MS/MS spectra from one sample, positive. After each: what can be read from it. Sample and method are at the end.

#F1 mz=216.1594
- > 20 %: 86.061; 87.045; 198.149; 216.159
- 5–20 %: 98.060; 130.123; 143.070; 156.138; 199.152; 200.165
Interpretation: The ion is C11H22NO3+. tR 1.8 min.
Assigned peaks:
- 216.159 = precursor
- 198.149 = C11H20NO2+ (loss of H2O)
- 156.138 = C9H18NO+ (loss of C2H4O2)
- 143.070 = C7H11O3+ (loss of C4H11N)
- 130.123 = C7H16NO+ (loss of C4H6O2)
- 98.060 = C5H8NO+
- 87.045 = C4H7O2+
- 86.061 = C4H8NO+

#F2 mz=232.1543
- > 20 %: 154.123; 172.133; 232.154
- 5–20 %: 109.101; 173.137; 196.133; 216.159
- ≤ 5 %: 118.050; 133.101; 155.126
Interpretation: The ion is C11H22NO4+. tR 1.8 min.
Assigned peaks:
- 232.154 = precursor
- 196.133 = C11H18NO2+ (loss of 2 H2O)
- 172.133 = C9H18NO2+ (loss of C2H4O2)
- 154.123 = C9H16NO+ (loss of C2H6O3)
- 118.050 = C4H8NO3+
- 109.101 = C8H13+

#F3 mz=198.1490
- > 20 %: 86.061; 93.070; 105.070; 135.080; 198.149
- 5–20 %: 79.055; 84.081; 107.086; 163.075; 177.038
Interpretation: The ion is C11H20NO2+. May be an in-source fragment of F1. tR 1.8 min.
Assigned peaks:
- 198.149 = precursor
- 135.080 = C9H11O+ (loss of C2H9NO)
- 107.086 = C8H11+ (loss of C3H9NO2)
- 105.070 = C8H9+ (loss of C3H11NO2)
- 93.070 = C7H9+
- 79.055 = C6H7+

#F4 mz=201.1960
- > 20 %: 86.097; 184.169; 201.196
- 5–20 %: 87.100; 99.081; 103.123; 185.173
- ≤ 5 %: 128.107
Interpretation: [M+H]+ of C11H24N2O; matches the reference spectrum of CCCCCC(=O)NCCCCCN. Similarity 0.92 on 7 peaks. tR 1.9 min.
Assigned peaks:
- 201.196 = precursor
- 184.169 = C11H22NO+ (loss of NH3)
- 128.107 = C7H14NO+ (loss of C4H11N)
- 103.123 = C5H15N2+ (loss of C6H10O)
- 99.081 = C6H11O+
- 86.097 = C5H12N+

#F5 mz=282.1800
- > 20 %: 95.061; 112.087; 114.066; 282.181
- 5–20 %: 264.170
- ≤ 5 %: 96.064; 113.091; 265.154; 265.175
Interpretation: Likely formula C14H23N3O3 ([M+H]+, ion C14H24N3O3+). Class: Fatty Acyls. tR 1.9 min.
Assigned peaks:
- 282.181 = precursor
- 264.170 = C14H22N3O2+ (loss of H2O)
- 114.066 = C4H8N3O+
- 112.087 = C5H10N3+
- 95.061 = C5H7N2+
Possible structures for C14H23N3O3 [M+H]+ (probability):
- O=C(O)CCCCCCCC(=O)NCCc1cnc[nH]1 (in silico) (0.15)
- not listed (0.85)

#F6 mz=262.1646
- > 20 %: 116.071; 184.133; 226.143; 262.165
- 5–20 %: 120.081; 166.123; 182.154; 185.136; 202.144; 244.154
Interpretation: The ion is C12H24NO5+. tR 1.9 min.
Assigned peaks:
- 262.165 = precursor
- 244.154 = C12H22NO4+ (loss of H2O)
- 226.143 = C12H20NO3+ (loss of 2 H2O)
- 202.144 = C10H20NO3+ (loss of C2H4O2)
- 184.133 = C10H18NO2+ (loss of C2H6O3)
- 182.154 = C11H20NO+ (loss of CH4O4)
- 166.123 = C10H16NO+ (loss of C2H8O4)
- 120.081 = C8H10N+
- 116.071 = C5H10NO2+

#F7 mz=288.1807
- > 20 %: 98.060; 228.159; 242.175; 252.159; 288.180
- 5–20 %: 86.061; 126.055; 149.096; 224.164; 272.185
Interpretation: The ion is C14H26NO5+. tR 1.9 min.
Assigned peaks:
- 288.180 = precursor
- 252.159 = C14H22NO3+ (loss of 2 H2O)
- 242.175 = C13H24NO3+ (loss of CH2O2)
- 228.159 = C12H22NO3+ (loss of C2H4O2)
- 224.164 = C13H22NO2+ (loss of CH2O2 + H2O)
- 149.096 = C10H13O+
- 126.055 = C6H8NO2+
- 98.060 = C5H8NO+
- 86.061 = C4H8NO+

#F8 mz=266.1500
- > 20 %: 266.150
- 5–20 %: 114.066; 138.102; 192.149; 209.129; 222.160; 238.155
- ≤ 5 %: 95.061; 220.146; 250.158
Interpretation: Best ion formula, uncertain: C13H20N3O3+. tR 1.9 min.
Assigned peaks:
- 266.150 = precursor
- 238.155 = C12H20N3O2+ (loss of CO)
- 222.160 = C12H20N3O+ (loss of CO2)
- 220.146 = C12H18N3O+ (loss of CH2O2)
- 209.129 = C11H17N2O2+ (loss of C2H3NO)
- 192.149 = C11H18N3+ (loss of C2H2O3)
- 138.102 = C7H12N3+
- 114.066 = C4H8N3O+
- 95.061 = C5H7N2+

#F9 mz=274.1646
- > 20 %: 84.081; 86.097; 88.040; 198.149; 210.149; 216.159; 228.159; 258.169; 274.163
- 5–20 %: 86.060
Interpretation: Likely formula C13H23NO5 ([M+H]+, ion C13H24NO5+). tR 1.9 min.
Assigned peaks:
- 274.163 = precursor
- 228.159 = C12H22NO3+ (loss of CH2O2)
- 216.159 = C11H22NO3+ (loss of C2H2O2)
- 210.149 = C12H20NO2+ (loss of CH2O2 + H2O)
- 198.149 = C11H20NO2+ (loss of C2H4O3)
- 88.040 = C3H6NO2+
- 86.097 = C5H12N+
- 86.060 = C4H8NO+
- 84.081 = C5H10N+

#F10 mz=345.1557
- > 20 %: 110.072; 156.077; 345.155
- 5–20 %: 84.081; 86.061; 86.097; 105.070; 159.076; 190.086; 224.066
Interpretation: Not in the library, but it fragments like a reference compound (O=C(CCc1ccccc1)NC(Cc1cnc[nH]1)C(=O)O) offset by +57.0215 = +C2H3NO. Likely C17H20N4O4, observed as [M+H]+. Treat the relationship as a lead only. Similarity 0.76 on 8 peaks. tR 1.9 min.
Assigned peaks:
- 345.155 = precursor
- 156.077 = C6H10N3O2+
- 110.072 = C5H8N3+
- 105.070 = C8H9+

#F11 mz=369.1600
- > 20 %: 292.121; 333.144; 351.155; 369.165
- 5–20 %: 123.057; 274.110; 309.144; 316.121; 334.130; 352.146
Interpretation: No annotation. tR 2.0 min.

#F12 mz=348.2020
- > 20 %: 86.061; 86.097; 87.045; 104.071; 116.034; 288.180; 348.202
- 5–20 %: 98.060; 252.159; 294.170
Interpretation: Best ion formula, uncertain: C16H30NO7+. tR 2.0 min.
Assigned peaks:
- 348.202 = precursor
- 294.170 = C16H24NO4+ (loss of 3 H2O)
- 288.180 = C14H26NO5+ (loss of C2H4O2)
- 252.159 = C14H22NO3+ (loss of C2H8O4)
- 116.034 = C4H6NO3+
- 104.071 = C4H10NO2+
- 98.060 = C5H8NO+
- 87.045 = C4H7O2+
- 86.097 = C5H12N+
- 86.061 = C4H8NO+

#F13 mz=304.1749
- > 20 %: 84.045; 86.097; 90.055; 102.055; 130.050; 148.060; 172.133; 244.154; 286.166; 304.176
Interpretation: Likely formula C14H25NO6 ([M+H]+, ion C14H26NO6+). Class: Carboxylic acids and derivatives. tR 2.0 min.
Assigned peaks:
- 304.176 = precursor
- 286.166 = C14H24NO5+ (loss of H2O)
- 244.154 = C12H22NO4+ (loss of C2H4O2)
- 172.133 = C9H18NO2+
- 148.060 = C5H10NO4+
- 130.050 = C5H8NO3+
- 102.055 = C4H8NO2+
- 90.055 = C3H8NO2+
- 86.097 = C5H12N+
- 84.045 = C4H6NO+

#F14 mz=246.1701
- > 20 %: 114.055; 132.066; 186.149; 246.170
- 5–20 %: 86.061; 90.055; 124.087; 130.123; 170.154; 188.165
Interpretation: The ion is C12H24NO4+. tR 2.0 min.
Assigned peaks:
- 246.170 = precursor
- 188.165 = C10H22NO2+ (loss of C2H2O2)
- 186.149 = C10H20NO2+ (loss of C2H4O2)
- 170.154 = C10H20NO+ (loss of C2H4O3)
- 132.066 = C5H10NO3+
- 130.123 = C7H16NO+
- 114.055 = C5H8NO2+
- 90.055 = C3H8NO2+
- 86.061 = C4H8NO+

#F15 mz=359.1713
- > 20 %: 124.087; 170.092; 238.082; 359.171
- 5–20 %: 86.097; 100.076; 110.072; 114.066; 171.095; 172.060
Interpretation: Likely formula C18H22N4O4 ([M+H]+, ion C18H23N4O4+). Class: Carboxylic acids and derivatives. tR 2.0 min.
Assigned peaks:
- 359.171 = precursor
- 238.082 = C10H12N3O4+
- 172.060 = C7H10NO4+
- 170.092 = C7H12N3O2+
- 124.087 = C6H10N3+
- 114.066 = C4H8N3O+
- 110.072 = C5H8N3+
- 100.076 = C5H10NO+
- 86.097 = C5H12N+

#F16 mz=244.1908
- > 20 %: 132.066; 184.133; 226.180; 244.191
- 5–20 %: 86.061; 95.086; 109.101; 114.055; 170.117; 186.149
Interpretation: Likely formula C13H25NO3 ([M+H]+, ion C13H26NO3+). tR 2.0 min.
Assigned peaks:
- 244.191 = precursor
- 226.180 = C13H24NO2+ (loss of H2O)
- 186.149 = C10H20NO2+ (loss of C3H6O)
- 184.133 = C10H18NO2+ (loss of C3H8O)
- 170.117 = C9H16NO2+ (loss of C4H10O)
- 132.066 = C5H10NO3+
- 114.055 = C5H8NO2+
- 109.101 = C8H13+
- 95.086 = C7H11+
- 86.061 = C4H8NO+
Possible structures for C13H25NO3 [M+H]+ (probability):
- CCCCCC(CC)N1CC(O)CC1C(=O)O (0.23)
- not listed (0.77)

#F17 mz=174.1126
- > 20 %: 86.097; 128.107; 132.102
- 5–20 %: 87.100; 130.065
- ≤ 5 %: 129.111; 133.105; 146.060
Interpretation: N-acetyl-l-leucine, C8H15NO3, [M+H]+, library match (level 2). SMILES CC(=O)NC(CC(C)C)C(=O)O Stereochemistry is not determined. (Organic acids and derivatives / Carboxylic acids and derivatives). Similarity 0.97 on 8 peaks. tR 2.0 min.
Assigned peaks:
- 132.102 = C6H14NO2+ (loss of C2H2O)
- 128.107 = C7H14NO+ (loss of CH2O2)
- 86.097 = C5H12N+ (loss of C3H4O3)

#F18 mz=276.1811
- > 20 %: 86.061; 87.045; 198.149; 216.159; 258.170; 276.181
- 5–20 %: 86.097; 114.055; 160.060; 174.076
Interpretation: Likely formula C13H25NO5 ([M+H]+, ion C13H26NO5+). Class: Carboxylic acids and derivatives. tR 2.1 min.
Assigned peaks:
- 276.181 = precursor
- 258.170 = C13H24NO4+ (loss of H2O)
- 216.159 = C11H22NO3+ (loss of C2H4O2)
- 198.149 = C11H20NO2+ (loss of C2H6O3)
- 174.076 = C7H12NO4+
- 160.060 = C6H10NO4+
- 114.055 = C5H8NO2+
- 87.045 = C4H7O2+
- 86.097 = C5H12N+
- 86.061 = C4H8NO+
Possible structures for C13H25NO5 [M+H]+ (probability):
- CCCCCC(O)C(CC(=O)O)NCCCC(=O)O (in silico) (0.11)
- not listed (0.89)

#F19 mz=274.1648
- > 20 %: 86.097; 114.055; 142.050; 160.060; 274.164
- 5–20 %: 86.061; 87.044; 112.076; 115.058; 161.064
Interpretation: Likely formula C13H23NO5 ([M+H]+, ion C13H24NO5+). tR 2.1 min.
Assigned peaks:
- 274.164 = precursor
- 160.060 = C6H10NO4+
- 142.050 = C6H8NO3+
- 114.055 = C5H8NO2+
- 112.076 = C6H10NO+
- 87.044 = C4H7O2+
- 86.097 = C5H12N+
- 86.061 = C4H8NO+
Possible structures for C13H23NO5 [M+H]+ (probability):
- CCCCCC(=O)CC(NCCCC(=O)O)C(=O)O (in silico) (0.21)
- not listed (0.79)

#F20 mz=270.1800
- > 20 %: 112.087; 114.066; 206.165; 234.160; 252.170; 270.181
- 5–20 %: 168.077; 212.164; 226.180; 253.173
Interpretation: Likely formula C13H23N3O3 ([M+H]+, ion C13H24N3O3+). tR 2.1 min.
Assigned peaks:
- 270.181 = precursor
- 252.170 = C13H22N3O2+ (loss of H2O)
- 234.160 = C13H20N3O+ (loss of 2 H2O)
- 212.164 = C12H22NO2+ (loss of CH2N2O)
- 206.165 = C12H20N3+ (loss of CH2O2 + H2O)
- 168.077 = C7H10N3O2+
- 114.066 = C4H8N3O+
- 112.087 = C5H10N3+

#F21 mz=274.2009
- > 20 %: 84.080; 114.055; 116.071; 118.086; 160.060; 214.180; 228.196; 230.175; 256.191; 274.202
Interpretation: The ion is C14H28NO4+. tR 2.1 min.
Assigned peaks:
- 274.202 = precursor
- 256.191 = C14H26NO3+ (loss of H2O)
- 230.175 = C12H24NO3+ (loss of C2H4O)
- 228.196 = C13H26NO2+ (loss of CH2O2)
- 214.180 = C12H24NO2+ (loss of C2H4O2)
- 160.060 = C6H10NO4+
- 118.086 = C5H12NO2+
- 116.071 = C5H10NO2+
- 114.055 = C5H8NO2+
- 84.080 = C5H10N+
Possible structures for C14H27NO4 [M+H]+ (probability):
- 2-(nonylamino)pentanedioic acid, CCCCCCCCCNC(CCC(=O)O)C(=O)O (0.07)
- 3-hydroxynonanoyl 2-aminopentanoic acid, CCCCCCC(O)CC(=O)NC(CCC)C(=O)O (0.07)
- CCCCCC(CC)NC(C(=O)O)C(C)OC(C)=O (0.06)
- not listed (0.80)

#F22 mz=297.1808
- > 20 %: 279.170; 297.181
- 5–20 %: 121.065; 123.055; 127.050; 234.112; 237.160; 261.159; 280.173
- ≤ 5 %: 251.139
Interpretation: The ion is C15H25N2O4+. tR 2.2 min.
Assigned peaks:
- 297.181 = precursor
- 279.170 = C15H23N2O3+ (loss of H2O)
- 261.159 = C15H21N2O2+ (loss of 2 H2O)
- 251.139 = C13H19N2O3+ (loss of C2H6O)
- 237.160 = C13H21N2O2+ (loss of C2H4O2)
- 234.112 = C13H16NO3+ (loss of C2H9NO)
- 127.050 = C5H7N2O2+
- 123.055 = C6H7N2O+
- 121.065 = C8H9O+

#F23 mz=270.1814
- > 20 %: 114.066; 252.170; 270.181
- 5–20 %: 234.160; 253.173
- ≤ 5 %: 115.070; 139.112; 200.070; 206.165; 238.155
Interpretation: Likely formula C13H23N3O3 ([M+H]+, ion C13H24N3O3+). tR 2.2 min.
Assigned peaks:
- 270.181 = precursor
- 252.170 = C13H22N3O2+ (loss of H2O)
- 238.155 = C12H20N3O2+ (loss of CH4O)
- 234.160 = C13H20N3O+ (loss of 2 H2O)
- 206.165 = C12H20N3+ (loss of CH2O2 + H2O)
- 139.112 = C9H15O+
- 114.066 = C4H8N3O+

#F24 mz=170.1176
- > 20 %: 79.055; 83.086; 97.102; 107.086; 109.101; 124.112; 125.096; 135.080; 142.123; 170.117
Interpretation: The ion is C9H16NO2+. tR 2.2 min.
Assigned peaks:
- 170.117 = precursor
- 142.123 = C8H16NO+ (loss of CO)
- 135.080 = C9H11O+ (loss of H2O + NH3)
- 124.112 = C8H14N+ (loss of CH2O2)
- 109.101 = C8H13+ (loss of CH3NO2)
- 107.086 = C8H11+ (loss of CH5NO2)
- 97.102 = C7H13+ (loss of C2H3NO2)
- 83.086 = C6H11+ (loss of C3H5NO2)
- 79.055 = C6H7+ (loss of C3H9NO2)

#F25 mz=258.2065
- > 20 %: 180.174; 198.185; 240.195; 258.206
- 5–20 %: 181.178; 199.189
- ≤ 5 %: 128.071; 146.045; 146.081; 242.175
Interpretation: Likely formula C14H27NO3 ([M+H]+, ion C14H28NO3+). Class: Carboxylic acids and derivatives. tR 2.2 min.
Assigned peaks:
- 258.206 = precursor
- 242.175 = C13H24NO3+ (loss of CH4)
- 240.195 = C14H26NO2+ (loss of H2O)
- 198.185 = C12H24NO+ (loss of C2H4O2)
- 180.174 = C12H22N+ (loss of C2H6O3)
- 146.081 = C6H12NO3+
- 128.071 = C6H10NO2+

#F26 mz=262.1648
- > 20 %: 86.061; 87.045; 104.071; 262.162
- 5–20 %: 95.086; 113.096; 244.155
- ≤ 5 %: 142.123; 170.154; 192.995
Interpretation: Likely formula C12H23NO5 ([M+H]+, ion C12H24NO5+). tR 2.2 min.
Assigned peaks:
- 244.155 = C12H22NO4+ (loss of H2O)
- 170.154 = C10H20NO+ (loss of C2H4O4)
- 142.123 = C8H16NO+
- 113.096 = C7H13O+
- 104.071 = C4H10NO2+
- 95.086 = C7H11+
- 87.045 = C4H7O2+
- 86.061 = C4H8NO+
Possible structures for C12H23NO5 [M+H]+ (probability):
- O=C(O)CCCNC(=O)C(O)CCCCCCO (in silico) (0.11)
- not listed (0.89)

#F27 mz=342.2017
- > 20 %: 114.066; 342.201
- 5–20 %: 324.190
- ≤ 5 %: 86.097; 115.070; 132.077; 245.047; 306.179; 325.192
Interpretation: Best formula C16H27N3O5 as [M+H]+; not identified further. tR 2.2 min.
Assigned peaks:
- 342.201 = precursor
- 114.066 = C4H8N3O+

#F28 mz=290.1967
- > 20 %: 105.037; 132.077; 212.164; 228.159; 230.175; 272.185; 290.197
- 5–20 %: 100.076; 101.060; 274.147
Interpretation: Likely formula C14H27NO5 ([M+H]+, ion C14H28NO5+). tR 2.2 min.
Assigned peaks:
- 290.197 = precursor
- 272.185 = C14H26NO4+ (loss of H2O)
- 230.175 = C12H24NO3+ (loss of C2H4O2)
- 228.159 = C12H22NO3+ (loss of C2H6O2)
- 212.164 = C12H22NO2+ (loss of C2H6O3)
- 101.060 = C5H9O2+
- 100.076 = C5H10NO+

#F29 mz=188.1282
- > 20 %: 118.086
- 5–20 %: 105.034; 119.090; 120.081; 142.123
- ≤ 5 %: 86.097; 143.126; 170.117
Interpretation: Likely formula C9H17NO3 ([M+H]+, ion C9H18NO3+). Class: Carboxylic acids and derivatives. tR 2.3 min.
Assigned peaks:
- 142.123 = C8H16NO+ (loss of CH2O2)
- 120.081 = C8H10N+ (loss of CH8O3)
- 118.086 = C5H12NO2+ (loss of C4H6O)

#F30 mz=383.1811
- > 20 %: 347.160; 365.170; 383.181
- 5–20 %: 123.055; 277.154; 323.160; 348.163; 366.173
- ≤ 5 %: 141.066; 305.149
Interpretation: Likely formula C18H26N2O7 ([M+H]+, ion C18H27N2O7+). tR 2.3 min.
Assigned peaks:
- 383.181 = precursor
- 365.170 = C18H25N2O6+ (loss of H2O)
- 347.160 = C18H23N2O5+ (loss of 2 H2O)
- 323.160 = C16H23N2O5+ (loss of C2H4O2)
- 305.149 = C16H21N2O4+ (loss of C2H6O3)
- 277.154 = C15H21N2O3+
- 141.066 = C6H9N2O2+
- 123.055 = C6H7N2O+

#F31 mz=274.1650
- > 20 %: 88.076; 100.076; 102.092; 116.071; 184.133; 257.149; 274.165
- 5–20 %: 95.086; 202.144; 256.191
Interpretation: Best ion formula, uncertain: C13H24NO5+. tR 2.3 min.
Assigned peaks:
- 274.165 = precursor
- 202.144 = C10H20NO3+ (loss of C3H4O2)
- 184.133 = C10H18NO2+ (loss of C3H6O3)
- 116.071 = C5H10NO2+
- 102.092 = C5H12NO+
- 100.076 = C5H10NO+
- 95.086 = C7H11+
- 88.076 = C4H10NO+

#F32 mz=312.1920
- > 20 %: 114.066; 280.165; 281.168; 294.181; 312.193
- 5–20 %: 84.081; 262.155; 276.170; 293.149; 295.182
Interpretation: Best ion formula, uncertain: C15H26N3O4+. tR 2.3 min.
Assigned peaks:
- 312.193 = precursor
- 294.181 = C15H24N3O3+ (loss of H2O)
- 280.165 = C14H22N3O3+ (loss of CH4O)
- 276.170 = C15H22N3O2+ (loss of 2 H2O)
- 262.155 = C14H20N3O2+ (loss of CH6O2)
- 114.066 = C4H8N3O+
- 84.081 = C5H10N+

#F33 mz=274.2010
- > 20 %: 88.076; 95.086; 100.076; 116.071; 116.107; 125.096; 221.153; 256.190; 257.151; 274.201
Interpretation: The ion is C14H28NO4+. tR 2.4 min.
Assigned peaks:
- 274.201 = precursor
- 256.190 = C14H26NO3+ (loss of H2O)
- 221.153 = C14H21O2+ (loss of 2 H2O + NH3)
- 95.086 = C7H11+

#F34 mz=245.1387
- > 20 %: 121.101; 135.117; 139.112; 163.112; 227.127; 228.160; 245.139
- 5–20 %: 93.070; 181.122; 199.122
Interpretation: Likely formula C12H20O5 ([M+H]+, ion C12H21O5+). tR 2.4 min.
Assigned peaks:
- 245.139 = precursor
- 227.127 = C12H19O4+ (loss of H2O)
- 181.122 = C11H17O2+ (loss of CH2O2 + H2O)
- 163.112 = C11H15O+ (loss of CH6O4)
- 139.112 = C9H15O+
- 135.117 = C10H15+
- 93.070 = C7H9+
Possible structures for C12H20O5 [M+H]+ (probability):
- Pandangolide 1a, CC1CCCCCC(O)C(=O)C(O)CC(=O)O1 (0.04)
- 6-[5-(carboxymethyl)oxolan-2-yl]hexanoic acid, O=C(O)CCCCCC1CCC(CC(=O)O)O1 (0.04)
- O=C(O)CCCCCCCC1OC(=O)CC1O (0.03)
- not listed (0.89)

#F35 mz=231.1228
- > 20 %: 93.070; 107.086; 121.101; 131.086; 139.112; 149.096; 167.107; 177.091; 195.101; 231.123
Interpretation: Likely formula C11H18O5 ([M+H]+, ion C11H19O5+). tR 2.4 min.
Assigned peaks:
- 231.123 = precursor
- 195.101 = C11H15O3+ (loss of 2 H2O)
- 177.091 = C11H13O2+ (loss of 3 H2O)
- 167.107 = C10H15O2+ (loss of CH2O2 + H2O)
- 149.096 = C10H13O+ (loss of CH6O4)
- 139.112 = C9H15O+ (loss of C2H4O4)
- 131.086 = C10H11+
- 107.086 = C8H11+
- 93.070 = C7H9+

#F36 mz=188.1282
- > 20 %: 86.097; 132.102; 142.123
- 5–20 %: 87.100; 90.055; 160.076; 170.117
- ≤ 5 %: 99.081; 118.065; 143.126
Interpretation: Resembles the [M+H]+ spectrum of N-acetyl-l-leucine (CC(=O)NC(CC(C)C)C(=O)O, m/z 174.1125); the precursor differs by +CH2. That gives C9H17NO3 ([M+H]+). Most simply one more CH2 (methylated form or homolog), position undetermined. Treat the relationship as a lead only. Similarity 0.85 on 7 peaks. tR 2.4 min.
Assigned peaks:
- 170.117 = C9H16NO2+ (loss of H2O)
- 142.123 = C8H16NO+ (loss of CH2O2)
- 132.102 = C6H14NO2+ (loss of C3H4O)
- 86.097 = C5H12N+

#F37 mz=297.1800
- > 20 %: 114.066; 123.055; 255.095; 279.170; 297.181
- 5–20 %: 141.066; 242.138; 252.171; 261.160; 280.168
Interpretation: The ion is C15H25N2O4+. tR 2.4 min.
Assigned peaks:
- 297.181 = precursor
- 279.170 = C15H23N2O3+ (loss of H2O)
- 261.160 = C15H21N2O2+ (loss of 2 H2O)
- 242.138 = C12H20NO4+ (loss of C3H5N)
- 141.066 = C6H9N2O2+
- 123.055 = C6H7N2O+

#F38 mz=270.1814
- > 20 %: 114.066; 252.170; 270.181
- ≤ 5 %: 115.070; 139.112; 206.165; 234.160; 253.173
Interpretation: Likely formula C13H23N3O3 ([M+H]+, ion C13H24N3O3+). tR 2.4 min.
Assigned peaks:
- 270.181 = precursor
- 252.170 = C13H22N3O2+ (loss of H2O)
- 139.112 = C9H15O+
- 114.066 = C4H8N3O+

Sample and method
Study organism: Homo sapiens
Mass spectrometer: Q Exactive
Study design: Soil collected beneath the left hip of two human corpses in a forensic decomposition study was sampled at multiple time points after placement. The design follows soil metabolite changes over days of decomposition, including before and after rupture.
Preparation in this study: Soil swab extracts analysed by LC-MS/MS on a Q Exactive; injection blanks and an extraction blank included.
Setting: pine forest
Health: post rupture
Material: soil beneath corpse left hip
Time: 14 days since placement
Treatment: corpse decomposition
Data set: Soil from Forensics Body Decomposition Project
